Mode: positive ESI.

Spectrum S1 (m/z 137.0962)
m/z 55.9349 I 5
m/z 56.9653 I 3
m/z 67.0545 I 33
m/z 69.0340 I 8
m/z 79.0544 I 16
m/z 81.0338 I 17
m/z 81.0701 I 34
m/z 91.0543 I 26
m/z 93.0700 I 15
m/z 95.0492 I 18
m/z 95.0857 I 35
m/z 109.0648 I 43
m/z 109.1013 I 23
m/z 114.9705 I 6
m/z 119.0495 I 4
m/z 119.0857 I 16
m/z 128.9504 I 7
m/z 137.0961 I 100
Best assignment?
Composition C9H13O+; not identified further. tR 3.5 min.
Annotated peaks: 137.0961 precursor | 119.0857 C9H11+ (loss of H2O) | 109.1013 C8H13+ (loss of CO) | 109.0648 C7H9O+ (loss of C2H4) | 95.0857 C7H11+ (loss of C2H2O) | 95.0492 C6H7O+ (loss of C3H6) | 93.0700 C7H9+ (loss of C2H4O) | 91.0543 C7H7+ (loss of C2H6O) | 81.0701 C6H9+ (loss of C3H4O) | 81.0338 C5H5O+ (loss of C4H8) | 79.0544 C6H7+ (loss of C3H6O) | 69.0340 C4H5O+ (loss of C5H8) | 67.0545 C5H7+ (loss of C4H6O)

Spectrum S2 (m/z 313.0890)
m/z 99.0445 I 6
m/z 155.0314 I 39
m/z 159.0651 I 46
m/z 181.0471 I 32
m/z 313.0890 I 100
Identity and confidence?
C12H18NaO8+; most likely C12H18O8 as [M+Na]+. No structure assigned. tR 3.5 min.
Possible structures for C12H18O8 [M+Na]+ (probability): COC(=O)CCC(=O)OCCOC(=O)CCC(=O)OC, p=17% | 2-(2-acetyloxypropanoyloxy)ethyl 2-acetyloxypropanoate, CC(=O)OC(C)C(=O)OCCOC(=O)C(C)OC(C)=O, p=11% | 2,3-diacetyloxypropyl 2-acetyloxypropanoate, CC(=O)OCC(COC(=O)C(C)OC(C)=O)OC(C)=O, p=10% | 2-(3-acetyloxypropanoyloxy)ethyl 3-acetyloxypropanoate, CC(=O)OCCC(=O)OCCOC(=O)CCOC(C)=O, p=9% | not listed, p=53%
Annotated peaks: 313.0890 precursor | 181.0471 C7H10NaO4+ | 159.0651 C7H11O4+ | 155.0314 C5H8NaO4+ | 99.0445 C5H7O2+

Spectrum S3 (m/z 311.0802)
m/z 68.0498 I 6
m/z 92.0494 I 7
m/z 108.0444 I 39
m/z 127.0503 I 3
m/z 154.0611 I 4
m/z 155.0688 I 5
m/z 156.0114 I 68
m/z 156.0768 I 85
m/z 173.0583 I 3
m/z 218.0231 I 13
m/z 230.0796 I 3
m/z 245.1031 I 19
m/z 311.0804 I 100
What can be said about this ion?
Level 2: Sulfadimethoxine | C12H14N4O4S | [M+H]+ | COc1cc(NS(=O)(=O)c2ccc(N)cc2)nc(OC)n1 Ambiguous: Sulfadoxine (COc1ncnc(NS(=O)(=O)c2ccc(N)cc2)c1OC) fits too. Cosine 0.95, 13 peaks. tR 3.6 min.
Annotated peaks: 311.0804 precursor | 245.1031 C12H13N4O2+ (loss of H2O2S) | 218.0231 C6H8N3O4S+ (loss of C6H7N) | 156.0768 C6H10N3O2+ | 156.0114 C6H6NO2S+ | 154.0611 C6H8N3O2+ | 127.0503 C5H7N2O2+ | 108.0444 C6H6NO+ | 92.0494 C6H6N+

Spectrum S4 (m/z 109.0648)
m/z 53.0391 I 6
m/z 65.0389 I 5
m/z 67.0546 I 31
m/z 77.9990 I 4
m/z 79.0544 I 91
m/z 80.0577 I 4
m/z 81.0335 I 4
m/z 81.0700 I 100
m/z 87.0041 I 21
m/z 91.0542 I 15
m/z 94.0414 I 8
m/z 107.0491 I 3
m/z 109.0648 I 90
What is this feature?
Composition C7H9O+; not identified further. tR 3.6 min.
Possible structures for C7H8O [M+H]+ (probability): Benzyl alcohol, OCc1ccccc1, p=7% | 2-propenylfuran, CC=Cc1ccco1, p=4% | not listed, p=89%
Annotated peaks: 109.0648 precursor | 91.0542 C7H7+ (loss of H2O) | 81.0700 C6H9+ (loss of CO) | 79.0544 C6H7+ (loss of CH2O) | 67.0546 C5H7+ (loss of C2H2O) | 65.0389 C5H5+ (loss of C2H4O) | 53.0391 C4H5+ (loss of C3H4O)

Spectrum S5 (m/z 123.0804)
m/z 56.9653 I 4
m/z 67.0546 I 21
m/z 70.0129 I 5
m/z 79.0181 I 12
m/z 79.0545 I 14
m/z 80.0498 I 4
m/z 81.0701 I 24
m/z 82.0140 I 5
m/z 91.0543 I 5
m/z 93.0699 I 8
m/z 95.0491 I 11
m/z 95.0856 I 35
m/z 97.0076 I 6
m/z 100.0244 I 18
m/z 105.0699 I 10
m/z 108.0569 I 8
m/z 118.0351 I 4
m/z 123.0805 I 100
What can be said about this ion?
Composition C8H11O+; not identified further. tR 3.6 min.
Annotated peaks: 123.0805 precursor | 108.0569 C7H8O+• | 105.0699 C8H9+ (loss of H2O) | 95.0856 C7H11+ (loss of CO) | 95.0491 C6H7O+ (loss of C2H4) | 93.0699 C7H9+ (loss of CH2O) | 91.0543 C7H7+ (loss of CH4O) | 81.0701 C6H9+ (loss of C2H2O) | 79.0545 C6H7+ (loss of C2H4O) | 79.0181 C5H3O+ (loss of C3H8) | 67.0546 C5H7+ (loss of C3H4O)

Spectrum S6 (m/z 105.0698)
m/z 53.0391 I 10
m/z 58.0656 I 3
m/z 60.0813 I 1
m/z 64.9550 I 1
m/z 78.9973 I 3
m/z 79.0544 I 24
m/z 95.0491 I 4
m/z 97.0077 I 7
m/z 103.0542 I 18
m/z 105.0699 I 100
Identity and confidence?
Composition C8H9+; not identified further. tR 3.7 min.
Annotated peaks: 105.0699 precursor | 79.0544 C6H7+ (loss of C2H2) | 53.0391 C4H5+ (loss of C4H4)

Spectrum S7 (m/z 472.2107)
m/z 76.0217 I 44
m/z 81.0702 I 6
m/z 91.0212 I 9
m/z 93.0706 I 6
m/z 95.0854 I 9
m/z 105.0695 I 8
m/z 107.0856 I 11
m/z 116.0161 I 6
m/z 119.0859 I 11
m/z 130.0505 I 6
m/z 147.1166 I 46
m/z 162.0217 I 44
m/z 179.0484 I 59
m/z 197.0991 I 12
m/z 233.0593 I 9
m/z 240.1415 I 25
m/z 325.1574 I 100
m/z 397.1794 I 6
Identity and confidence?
C21H34N3O7S+; most likely C21H33N3O7S as [M+H]+. No structure assigned. tR 3.8 min.
Annotated peaks: 397.1794 C19H29N2O5S+ (loss of C2H5NO2) | 325.1574 C16H25N2O3S+ | 240.1415 C13H22NOS+ | 197.0991 C11H17OS+ | 162.0217 C5H8NO3S+ | 147.1166 C11H15+ | 130.0505 C5H8NO3+ | 119.0859 C9H11+ | 116.0161 C4H6NOS+ | 107.0856 C8H11+ | 105.0695 C8H9+ | 95.0854 C7H11+ | 93.0706 C7H9+ | 91.0212 C3H7OS+ | 81.0702 C6H9+ | 76.0217 C2H6NS+

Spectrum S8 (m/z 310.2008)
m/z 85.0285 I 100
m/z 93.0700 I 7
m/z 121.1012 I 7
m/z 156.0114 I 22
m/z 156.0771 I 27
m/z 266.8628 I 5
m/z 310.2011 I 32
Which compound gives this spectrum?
Composition C17H28NO4+; not identified further. tR 3.9 min.
Annotated peaks: 310.2011 precursor | 121.1012 C9H13+ | 93.0700 C7H9+ | 85.0285 C4H5O2+

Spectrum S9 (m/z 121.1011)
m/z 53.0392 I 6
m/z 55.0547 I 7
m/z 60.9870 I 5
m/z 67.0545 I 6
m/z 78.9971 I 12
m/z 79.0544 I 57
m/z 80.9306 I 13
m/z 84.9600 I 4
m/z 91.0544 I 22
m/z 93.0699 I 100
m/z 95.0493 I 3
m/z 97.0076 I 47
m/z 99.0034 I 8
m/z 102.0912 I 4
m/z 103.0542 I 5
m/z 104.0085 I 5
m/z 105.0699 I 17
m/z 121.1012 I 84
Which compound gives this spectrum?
Composition C9H13+; not identified further. tR 4.1 min.
Annotated peaks: 121.1012 precursor | 105.0699 C8H9+ (loss of CH4) | 93.0699 C7H9+ (loss of C2H4) | 91.0544 C7H7+ (loss of C2H6) | 79.0544 C6H7+ (loss of C3H6) | 67.0545 C5H7+ (loss of C4H6) | 55.0547 C4H7+ (loss of C5H6) | 53.0392 C4H5+ (loss of C5H8)

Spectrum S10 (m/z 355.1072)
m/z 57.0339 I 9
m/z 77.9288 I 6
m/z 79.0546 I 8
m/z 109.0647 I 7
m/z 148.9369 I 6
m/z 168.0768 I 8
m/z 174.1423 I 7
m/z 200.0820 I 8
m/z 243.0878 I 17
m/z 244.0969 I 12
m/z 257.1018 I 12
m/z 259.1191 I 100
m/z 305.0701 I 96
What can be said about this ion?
C14H19N4O5S+; most likely C14H18N4O5S as [M+H]+. No structure assigned. tR 4.1 min.
Annotated peaks: 305.0701 C13H13N4O3S+ (loss of CH6O2) | 259.1191 C13H15N4O2+ (loss of CH4O3S) | 257.1018 C10H15N3O5+• | 243.0878 C12H11N4O2+ | 200.0820 C11H10N3O+ | 168.0768 C7H10N3O2+ | 109.0647 C7H9O+ | 79.0546 C6H7+ | 57.0339 C3H5O+

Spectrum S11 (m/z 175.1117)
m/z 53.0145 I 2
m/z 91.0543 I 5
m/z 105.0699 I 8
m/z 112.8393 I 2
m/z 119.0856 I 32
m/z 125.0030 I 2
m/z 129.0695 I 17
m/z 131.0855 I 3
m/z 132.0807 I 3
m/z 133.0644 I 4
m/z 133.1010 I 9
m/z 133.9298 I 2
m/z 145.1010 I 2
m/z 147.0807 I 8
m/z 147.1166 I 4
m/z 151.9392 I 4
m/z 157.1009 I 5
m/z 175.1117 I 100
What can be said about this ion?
Composition C12H15O+; not identified further. tR 4.2 min.
Annotated peaks: 175.1117 precursor | 157.1009 C12H13+ (loss of H2O) | 147.1166 C11H15+ (loss of CO) | 147.0807 C10H11O+ (loss of C2H4) | 145.1010 C11H13+ (loss of CH2O) | 133.1010 C10H13+ (loss of C2H2O) | 133.0644 C9H9O+ (loss of C3H6) | 131.0855 C10H11+ (loss of C2H4O) | 129.0695 C10H9+ (loss of C2H6O) | 119.0856 C9H11+ (loss of C3H4O) | 105.0699 C8H9+ (loss of C4H6O) | 91.0543 C7H7+ (loss of C5H8O)

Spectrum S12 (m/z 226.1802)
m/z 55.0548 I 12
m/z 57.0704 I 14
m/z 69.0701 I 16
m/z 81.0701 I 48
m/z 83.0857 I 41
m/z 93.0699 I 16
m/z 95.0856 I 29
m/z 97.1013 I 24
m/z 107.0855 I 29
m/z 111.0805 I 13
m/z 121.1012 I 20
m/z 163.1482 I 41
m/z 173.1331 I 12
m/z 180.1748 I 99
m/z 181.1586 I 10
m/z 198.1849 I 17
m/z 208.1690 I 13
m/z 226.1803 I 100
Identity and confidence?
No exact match. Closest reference: FA 13:1;O2 ([M+H-H2O]+ 227.1642), shifted by -0.9840 (+HN -O). Ion formula C13H24NO2+. Probably O replaced by NH (such as acid to amide); the site is not known. The link is tentative. tR 4.3 min.
Annotated peaks: 226.1803 precursor | 181.1586 C12H21O+ (loss of CH3NO) | 180.1748 C12H22N+ (loss of CH2O2) | 163.1482 C12H19+ (loss of CH5NO2) | 121.1012 C9H13+ | 111.0805 C7H11O+ | 107.0855 C8H11+ | 97.1013 C7H13+ | 95.0856 C7H11+ | 93.0699 C7H9+ | 83.0857 C6H11+ | 81.0701 C6H9+ | 69.0701 C5H9+ | 57.0704 C4H9+ | 55.0548 C4H7+

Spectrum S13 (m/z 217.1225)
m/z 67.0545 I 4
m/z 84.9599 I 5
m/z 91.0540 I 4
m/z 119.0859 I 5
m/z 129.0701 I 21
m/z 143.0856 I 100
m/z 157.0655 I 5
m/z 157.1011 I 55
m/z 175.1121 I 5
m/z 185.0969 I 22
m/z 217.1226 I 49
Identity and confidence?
Composition C14H17O2+; not identified further. tR 4.3 min.
Annotated peaks: 217.1226 precursor | 185.0969 C13H13O+ (loss of CH4O) | 175.1121 C12H15O+ (loss of C2H2O) | 157.1011 C12H13+ (loss of C2H4O2) | 157.0655 C11H9O+ (loss of C3H8O) | 143.0856 C11H11+ (loss of C3H6O2) | 129.0701 C10H9+ (loss of C4H8O2) | 119.0859 C9H11+ (loss of C5H6O2) | 91.0540 C7H7+ | 67.0545 C5H7+

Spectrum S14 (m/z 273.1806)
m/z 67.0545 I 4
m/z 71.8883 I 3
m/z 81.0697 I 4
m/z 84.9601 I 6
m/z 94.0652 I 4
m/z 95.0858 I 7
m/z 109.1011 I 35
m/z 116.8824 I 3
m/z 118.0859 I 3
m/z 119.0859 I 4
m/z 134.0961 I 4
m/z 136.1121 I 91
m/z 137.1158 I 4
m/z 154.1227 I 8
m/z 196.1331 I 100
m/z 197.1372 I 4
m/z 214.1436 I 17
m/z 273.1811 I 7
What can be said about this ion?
C13H25N2O4+; most likely C13H21NO4 as [M+NH4]+. No structure assigned. tR 4.4 min.
Annotated peaks: 273.1811 precursor | 214.1436 C11H20NO3+ (loss of C2H5NO) | 196.1331 C11H18NO2+ (loss of C2H7NO2) | 154.1227 C9H16NO+ | 136.1121 C9H14N+ | 109.1011 C8H13+ | 95.0858 C7H11+ | 67.0545 C5H7+

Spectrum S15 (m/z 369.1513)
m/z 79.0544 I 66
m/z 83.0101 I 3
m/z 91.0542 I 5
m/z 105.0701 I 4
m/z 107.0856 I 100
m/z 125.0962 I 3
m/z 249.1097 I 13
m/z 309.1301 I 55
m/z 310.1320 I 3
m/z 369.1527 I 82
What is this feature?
C16H26NaO8+; most likely C16H26O8 as [M+Na]+. No structure assigned. tR 4.5 min.
Possible structures for C16H26O8 [M+Na]+ (probability): 3,6,8-triacetyloxyoctyl acetate, CC(=O)OCCC(CCC(CCOC(C)=O)OC(C)=O)OC(C)=O, p=36% | [6-acetyloxy-2,5-bis(acetyloxymethyl)hexyl] acetate, CC(=O)OCC(CCC(COC(C)=O)COC(C)=O)COC(C)=O, p=7% | (3,5,6-triacetyloxy-2-methylheptyl) acetate, CC(=O)OCC(C)C(CC(OC(C)=O)C(C)OC(C)=O)OC(C)=O, p=6% | not listed, p=51%
Annotated peaks: 369.1527 precursor | 309.1301 C14H22NaO6+ (loss of C2H4O2) | 249.1097 C12H18NaO4+ | 107.0856 C8H11+ | 91.0542 C7H7+ | 79.0544 C6H7+

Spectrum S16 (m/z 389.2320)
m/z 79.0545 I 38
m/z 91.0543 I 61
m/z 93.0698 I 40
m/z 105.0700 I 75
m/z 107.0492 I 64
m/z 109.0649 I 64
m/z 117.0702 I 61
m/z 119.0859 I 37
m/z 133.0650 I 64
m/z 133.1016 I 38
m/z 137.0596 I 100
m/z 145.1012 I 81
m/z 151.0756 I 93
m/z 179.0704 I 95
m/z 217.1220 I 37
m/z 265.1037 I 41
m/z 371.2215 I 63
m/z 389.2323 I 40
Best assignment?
Best ion formula, uncertain: C23H33O5+. tR 4.6 min.
Annotated peaks: 389.2323 precursor | 371.2215 C23H31O4+ (loss of H2O) | 217.1220 C14H17O2+ | 179.0704 C10H11O3+ | 151.0756 C9H11O2+ | 145.1012 C11H13+ | 137.0596 C8H9O2+ | 133.1016 C10H13+ | 133.0650 C9H9O+ | 119.0859 C9H11+ | 117.0702 C9H9+ | 109.0649 C7H9O+ | 107.0492 C7H7O+ | 105.0700 C8H9+ | 93.0698 C7H9+ | 91.0543 C7H7+ | 79.0545 C6H7+

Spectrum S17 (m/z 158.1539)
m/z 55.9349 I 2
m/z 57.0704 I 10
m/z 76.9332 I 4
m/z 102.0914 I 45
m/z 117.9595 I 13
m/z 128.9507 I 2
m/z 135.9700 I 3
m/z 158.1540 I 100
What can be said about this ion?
C9H20NO+; most likely C9H19NO as [M+H]+. No structure assigned. tR 4.6 min.
Annotated peaks: 158.1540 precursor | 102.0914 C5H12NO+ (loss of C4H8) | 57.0704 C4H9+

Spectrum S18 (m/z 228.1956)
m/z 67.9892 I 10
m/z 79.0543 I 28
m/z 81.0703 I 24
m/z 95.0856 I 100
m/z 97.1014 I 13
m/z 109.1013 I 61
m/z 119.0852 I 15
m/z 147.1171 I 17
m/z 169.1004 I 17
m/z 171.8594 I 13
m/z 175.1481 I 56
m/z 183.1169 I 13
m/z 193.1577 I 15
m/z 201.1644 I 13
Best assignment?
Composition C13H26NO2+; not identified further. tR 4.6 min.
Annotated peaks: 175.1481 C13H19+ (loss of 2 H2O + NH3) | 147.1171 C11H15+ (loss of C2H11NO2) | 119.0852 C9H11+ | 109.1013 C8H13+ | 97.1014 C7H13+ | 95.0856 C7H11+ | 81.0703 C6H9+ | 79.0543 C6H7+

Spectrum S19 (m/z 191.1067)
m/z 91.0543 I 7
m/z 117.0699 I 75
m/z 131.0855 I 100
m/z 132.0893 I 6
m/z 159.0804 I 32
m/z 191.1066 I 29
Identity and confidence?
Composition C12H15O2+; not identified further. tR 4.7 min.
Annotated peaks: 191.1066 precursor | 159.0804 C11H11O+ (loss of CH4O) | 131.0855 C10H11+ (loss of C2H4O2) | 117.0699 C9H9+ (loss of C3H6O2) | 91.0543 C7H7+

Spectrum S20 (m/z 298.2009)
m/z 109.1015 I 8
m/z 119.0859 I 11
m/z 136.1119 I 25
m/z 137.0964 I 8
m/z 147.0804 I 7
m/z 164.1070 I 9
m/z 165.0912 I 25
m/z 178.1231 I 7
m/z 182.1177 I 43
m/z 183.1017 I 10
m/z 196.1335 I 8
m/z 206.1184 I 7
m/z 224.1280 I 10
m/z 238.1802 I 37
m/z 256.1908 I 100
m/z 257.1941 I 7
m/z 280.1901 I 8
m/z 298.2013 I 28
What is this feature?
Best ion formula, uncertain: C16H28NO4+. tR 4.8 min.
Annotated peaks: 298.2013 precursor | 280.1901 C16H26NO3+ (loss of H2O) | 256.1908 C14H26NO3+ (loss of C2H2O) | 238.1802 C14H24NO2+ (loss of C2H4O2) | 224.1280 C12H18NO3+ (loss of C4H10O) | 196.1335 C11H18NO2+ | 183.1017 C10H15O3+ | 182.1177 C10H16NO2+ | 178.1231 C11H16NO+ | 165.0912 C10H13O2+ | 164.1070 C10H14NO+ | 147.0804 C10H11O+ | 137.0964 C9H13O+ | 136.1119 C9H14N+ | 119.0859 C9H11+ | 109.1015 C8H13+

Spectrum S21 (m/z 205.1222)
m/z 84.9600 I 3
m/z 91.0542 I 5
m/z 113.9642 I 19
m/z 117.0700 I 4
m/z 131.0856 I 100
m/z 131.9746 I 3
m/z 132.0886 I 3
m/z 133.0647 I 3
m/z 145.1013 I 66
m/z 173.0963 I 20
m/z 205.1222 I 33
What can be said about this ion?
Composition C13H17O2+; not identified further. tR 4.9 min.
Annotated peaks: 205.1222 precursor | 173.0963 C12H13O+ (loss of CH4O) | 145.1013 C11H13+ (loss of C2H4O2) | 131.0856 C10H11+ (loss of C3H6O2) | 117.0700 C9H9+ (loss of C4H8O2) | 91.0542 C7H7+

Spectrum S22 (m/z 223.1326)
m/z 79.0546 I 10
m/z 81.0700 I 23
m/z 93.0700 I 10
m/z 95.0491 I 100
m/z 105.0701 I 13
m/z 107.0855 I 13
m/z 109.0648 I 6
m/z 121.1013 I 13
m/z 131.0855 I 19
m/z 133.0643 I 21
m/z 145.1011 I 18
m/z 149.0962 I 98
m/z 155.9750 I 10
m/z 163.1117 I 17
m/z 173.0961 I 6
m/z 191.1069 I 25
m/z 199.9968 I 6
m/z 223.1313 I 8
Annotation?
Composition C13H19O3+; not identified further. tR 4.9 min.
Annotated peaks: 223.1313 precursor | 191.1069 C12H15O2+ (loss of CH4O) | 173.0961 C12H13O+ (loss of CH6O2) | 163.1117 C11H15O+ (loss of C2H4O2) | 149.0962 C10H13O+ (loss of C3H6O2) | 145.1011 C11H13+ (loss of C2H6O3) | 133.0643 C9H9O+ (loss of C4H10O2) | 131.0855 C10H11+ (loss of C3H8O3) | 121.1013 C9H13+ | 109.0648 C7H9O+ | 107.0855 C8H11+ | 105.0701 C8H9+ | 95.0491 C6H7O+ | 93.0700 C7H9+ | 81.0700 C6H9+ | 79.0546 C6H7+

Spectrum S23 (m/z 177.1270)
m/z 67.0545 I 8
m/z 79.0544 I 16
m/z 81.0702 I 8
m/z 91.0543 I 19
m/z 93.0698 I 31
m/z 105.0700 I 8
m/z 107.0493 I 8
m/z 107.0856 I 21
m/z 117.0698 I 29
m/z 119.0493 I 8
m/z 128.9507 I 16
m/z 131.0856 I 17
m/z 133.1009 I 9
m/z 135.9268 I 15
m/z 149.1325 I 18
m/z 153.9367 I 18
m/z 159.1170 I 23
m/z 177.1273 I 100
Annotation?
Composition C12H17O+; not identified further. tR 4.9 min.
Annotated peaks: 177.1273 precursor | 159.1170 C12H15+ (loss of H2O) | 149.1325 C11H17+ (loss of CO) | 133.1009 C10H13+ (loss of C2H4O) | 131.0856 C10H11+ (loss of C2H6O) | 119.0493 C8H7O+ (loss of C4H10) | 117.0698 C9H9+ (loss of C3H8O) | 107.0856 C8H11+ (loss of C4H6O) | 107.0493 C7H7O+ (loss of C5H10) | 105.0700 C8H9+ (loss of C4H8O) | 93.0698 C7H9+ (loss of C5H8O) | 91.0543 C7H7+ (loss of C5H10O) | 81.0702 C6H9+ (loss of C6H8O) | 79.0544 C6H7+ (loss of C6H10O) | 67.0545 C5H7+

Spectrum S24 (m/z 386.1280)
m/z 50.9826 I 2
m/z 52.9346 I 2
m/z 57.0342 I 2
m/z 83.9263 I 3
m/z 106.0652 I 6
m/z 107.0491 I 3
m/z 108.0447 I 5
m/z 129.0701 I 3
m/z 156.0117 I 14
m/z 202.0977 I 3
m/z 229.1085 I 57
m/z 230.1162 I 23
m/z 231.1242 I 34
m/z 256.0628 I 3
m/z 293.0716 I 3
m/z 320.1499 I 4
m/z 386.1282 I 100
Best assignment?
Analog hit: Sulfapyrazole | Cc1cc(NS(=O)(=O)c2ccc(N)cc2)n(-c2ccccc2)n1 | [M+H]+ | delta +57.0215 | +C2H3NO. Formula C18H19N5O3S, [M+H]+. The scaffold is a hypothesis. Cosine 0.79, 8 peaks. tR 5.1 min.
Annotated peaks: 386.1282 precursor | 293.0716 C12H13N4O3S+ (loss of C6H7N) | 231.1242 C12H15N4O+ | 230.1162 C12H14N4O+• | 229.1085 C12H13N4O+ | 202.0977 C11H12N3O+ | 156.0117 C6H6NO2S+ | 108.0447 C6H6NO+ | 106.0652 C7H8N+

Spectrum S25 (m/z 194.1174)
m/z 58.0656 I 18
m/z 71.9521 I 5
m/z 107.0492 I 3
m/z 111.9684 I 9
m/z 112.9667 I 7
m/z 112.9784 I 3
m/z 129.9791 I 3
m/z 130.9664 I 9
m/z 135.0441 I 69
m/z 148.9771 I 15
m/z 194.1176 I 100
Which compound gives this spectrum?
Composition C11H16NO2+; not identified further. tR 5.2 min.
Possible structures for C11H16NO2 [M]+ (probability): (4-carboxyphenyl)methyl-trimethylazanium, C[N+](C)(C)Cc1ccc(C(=O)O)cc1, p=38% | not listed, p=62%
Annotated peaks: 194.1176 precursor | 135.0441 C8H7O2+ (loss of C3H9N) | 107.0492 C7H7O+ (loss of C4H9NO) | 58.0656 C3H8N+

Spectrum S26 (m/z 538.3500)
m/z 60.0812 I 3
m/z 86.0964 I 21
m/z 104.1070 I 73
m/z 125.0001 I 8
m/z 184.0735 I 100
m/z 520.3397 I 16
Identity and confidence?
[M+H]+ of LPC 18:1;O, C26H52NO8P. tR 5.2 min.
Annotated peaks: 520.3397 C26H51NO7P+ (loss of H2O) | 184.0735 C5H15NO4P+ | 125.0001 C2H6O4P+ | 104.1070 C5H14NO+ | 86.0964 C5H12N+

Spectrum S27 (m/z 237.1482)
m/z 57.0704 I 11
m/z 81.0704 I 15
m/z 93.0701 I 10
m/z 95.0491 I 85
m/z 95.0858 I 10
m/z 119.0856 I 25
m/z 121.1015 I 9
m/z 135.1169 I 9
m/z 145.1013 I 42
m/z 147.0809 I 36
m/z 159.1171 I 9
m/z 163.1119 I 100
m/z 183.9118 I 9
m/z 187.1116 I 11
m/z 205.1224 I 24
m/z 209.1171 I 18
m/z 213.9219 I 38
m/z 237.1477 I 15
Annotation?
Composition C14H21O3+; not identified further. tR 5.2 min.
Annotated peaks: 237.1477 precursor | 209.1171 C12H17O3+ (loss of C2H4) | 205.1224 C13H17O2+ (loss of CH4O) | 187.1116 C13H15O+ (loss of CH6O2) | 163.1119 C11H15O+ (loss of C3H6O2) | 159.1171 C12H15+ (loss of C2H6O3) | 147.0809 C10H11O+ (loss of C4H10O2) | 145.1013 C11H13+ (loss of C3H8O3) | 135.1169 C10H15+ | 121.1015 C9H13+ | 119.0856 C9H11+ | 95.0858 C7H11+ | 95.0491 C6H7O+ | 93.0701 C7H9+ | 81.0704 C6H9+ | 57.0704 C4H9+

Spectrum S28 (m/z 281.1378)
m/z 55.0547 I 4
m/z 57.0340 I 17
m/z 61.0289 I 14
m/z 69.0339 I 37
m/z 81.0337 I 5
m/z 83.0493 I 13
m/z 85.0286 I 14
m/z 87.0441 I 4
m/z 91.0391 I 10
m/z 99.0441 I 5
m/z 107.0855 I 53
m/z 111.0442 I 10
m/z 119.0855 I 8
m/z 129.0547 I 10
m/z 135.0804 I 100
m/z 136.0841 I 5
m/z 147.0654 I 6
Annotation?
Composition C15H21O5+; not identified further. tR 5.5 min.
Possible structures for C15H22O6 [M+H-H2O]+ (probability): Cc1ccc(C2OC(CO)C(O)C(C(O)CO)O2)cc1C, p=27% | Cc1ccc(C2OCC(O)C(C(O)C(O)CO)O2)cc1C, p=9% | Cc1ccc(C2OCC(O)C(C(O)C(O)CO)O2)c(C)c1, p=7% | not listed, p=57%
Annotated peaks: 147.0654 C6H11O4+ | 135.0804 C9H11O+ | 129.0547 C6H9O3+ | 119.0855 C9H11+ | 111.0442 C6H7O2+ | 107.0855 C8H11+ | 99.0441 C5H7O2+ | 91.0391 C3H7O3+ | 85.0286 C4H5O2+ | 83.0493 C5H7O+ | 81.0337 C5H5O+ | 69.0339 C4H5O+ | 61.0289 C2H5O2+ | 57.0340 C3H5O+

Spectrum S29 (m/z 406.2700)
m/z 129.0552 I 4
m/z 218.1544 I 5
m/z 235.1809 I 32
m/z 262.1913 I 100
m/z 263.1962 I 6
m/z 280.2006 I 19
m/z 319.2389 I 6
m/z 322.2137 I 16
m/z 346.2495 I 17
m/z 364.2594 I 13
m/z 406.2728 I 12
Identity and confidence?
Composition C22H36N3O4+; not identified further. tR 5.6 min.
Annotated peaks: 406.2728 precursor | 364.2594 C20H34N3O3+ (loss of C2H2O) | 346.2495 C20H32N3O2+ (loss of C2H4O2) | 322.2137 C17H28N3O3+ (loss of C5H8O) | 319.2389 C19H31N2O2+ (loss of C3H5NO2) | 262.1913 C15H24N3O+ | 235.1809 C14H23N2O+ | 218.1544 C14H20NO+

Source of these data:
Sample origin: Mus musculus
Acquired on: Q Exactive
Study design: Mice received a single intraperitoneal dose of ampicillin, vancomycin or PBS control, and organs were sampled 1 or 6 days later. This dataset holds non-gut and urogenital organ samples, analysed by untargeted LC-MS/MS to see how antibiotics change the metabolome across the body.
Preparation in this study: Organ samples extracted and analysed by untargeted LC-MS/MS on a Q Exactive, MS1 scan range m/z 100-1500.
Sex: female
Material: brain
Study: ABX 3D Mouse Plates 22-28
